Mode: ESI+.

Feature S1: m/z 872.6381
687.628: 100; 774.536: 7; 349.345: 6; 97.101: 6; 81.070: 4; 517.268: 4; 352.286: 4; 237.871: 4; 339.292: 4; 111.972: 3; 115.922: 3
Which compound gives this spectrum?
phosphatidylserine; PS 42:2; C48H90NO10P; [M+H]+. Sum composition; the individual chains are not resolved.
Fragment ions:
- 687.628: C45H83O4+ (loss of C3H8NO6P)
- 97.101: C7H13+
- 81.070: C6H9+

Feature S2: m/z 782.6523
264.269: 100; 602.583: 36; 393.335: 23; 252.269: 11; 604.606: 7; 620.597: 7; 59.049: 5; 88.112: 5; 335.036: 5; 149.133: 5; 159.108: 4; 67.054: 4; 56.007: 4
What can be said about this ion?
Fragments are those of a hexosylceramide. Mass fits HexCer 18:1;O2/22:1, C46H87NO8, as [M+H]+. Double-bond positions are not determined.
Fragment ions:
- 620.597: C40H78NO3+ (loss of C6H10O5)
- 604.606: C40H78NO2+ (loss of C6H10O6)
- 264.269: C18H34N+
- 252.269: C17H34N+
- 149.133: C11H17+
- 88.112: C5H14N+
- 67.054: C5H7+
- 59.049: C3H7O+

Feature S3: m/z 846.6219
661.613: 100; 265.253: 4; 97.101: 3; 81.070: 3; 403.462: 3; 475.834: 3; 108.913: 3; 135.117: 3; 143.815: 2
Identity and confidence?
Lipid: PS 40:1 (C46H88NO10P, [M+H]+). Only the total of carbons and double bonds is known.
Fragment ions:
- 661.613: C43H81O4+ (loss of C3H8NO6P)

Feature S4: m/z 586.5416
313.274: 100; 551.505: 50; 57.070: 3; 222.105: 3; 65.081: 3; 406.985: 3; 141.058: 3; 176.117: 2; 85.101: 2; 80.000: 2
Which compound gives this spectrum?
diacylglycerol; DG 16:0_16:0; C35H68O5; [M+NH4]+.
Fragment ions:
- 551.505: C35H67O4+ (loss of H2O + NH3)
- 313.274: C19H37O3+

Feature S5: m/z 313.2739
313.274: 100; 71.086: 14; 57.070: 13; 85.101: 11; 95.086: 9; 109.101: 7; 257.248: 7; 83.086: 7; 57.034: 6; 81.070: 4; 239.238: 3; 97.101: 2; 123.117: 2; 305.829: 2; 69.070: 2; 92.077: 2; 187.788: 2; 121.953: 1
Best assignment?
Ion formula C19H37O3+; adduct and structure open. May be an in-source fragment. Confidence 1.00.
Fragment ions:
- 313.274: precursor
- 257.248: C16H33O2+ (loss of C3H4O)
- 239.238: C16H31O+ (loss of C3H6O2)
- 123.117: C9H15+ (loss of C10H22O3)
- 109.101: C8H13+
- 97.101: C7H13+
- 95.086: C7H11+
- 85.101: C6H13+
- 83.086: C6H11+
- 81.070: C6H9+
- 71.086: C5H11+
- 69.070: C5H9+
- 57.070: C4H9+
- 57.034: C3H5O+

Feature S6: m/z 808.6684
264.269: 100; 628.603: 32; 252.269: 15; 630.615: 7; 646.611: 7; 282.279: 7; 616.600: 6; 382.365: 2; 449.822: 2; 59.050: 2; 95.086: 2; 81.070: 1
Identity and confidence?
Fragments are those of a hexosylceramide. Mass fits HexCer 18:1;O2/24:2, C48H89NO8, as [M+H]+.
Fragment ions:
- 646.611: C42H80NO3+ (loss of C6H10O5)
- 628.603: C42H78NO2+ (loss of C6H12O6)
- 282.279: C18H36NO+
- 264.269: C18H34N+
- 252.269: C17H34N+

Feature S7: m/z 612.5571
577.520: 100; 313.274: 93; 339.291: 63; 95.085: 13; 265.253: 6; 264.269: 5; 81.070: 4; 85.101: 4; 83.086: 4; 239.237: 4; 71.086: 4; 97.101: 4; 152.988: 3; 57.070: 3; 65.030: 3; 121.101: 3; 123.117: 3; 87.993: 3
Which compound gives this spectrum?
Lipid: DG 16:0_18:1 (C37H70O5, [M+NH4]+). Double-bond positions are not determined.
Fragment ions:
- 577.520: C37H69O4+ (loss of H2O + NH3)
- 339.291: C21H39O3+
- 313.274: C19H37O3+
- 265.253: C18H33O+
- 264.269: C18H34N+
- 95.085: C7H11+
- 85.101: C6H13+
- 81.070: C6H9+

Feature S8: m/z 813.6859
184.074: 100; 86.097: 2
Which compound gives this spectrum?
Likely formula C47H93N2O6P ([M+H]+, ion C47H94N2O6P+). Confidence 1.00.
Fragment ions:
- 184.074: C5H15NO4P+

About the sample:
Organism or sample type: Homo sapiens
Acquired on: Thermo Q Exactive Orbitrap
Material: prostate cancer cells
Strain: 22Rv1
Extract: butanol-methanol 1:1
Genotype: wild type control
Sample metadata: chromatography: Reversed phase; Acquity CSH C18 (100 x 2.1mm, 1.7um); condition: 22rv1_CTL
Study: THEM6-mediated lipid remodelling sustains stress resistance in cancer (Part 2)
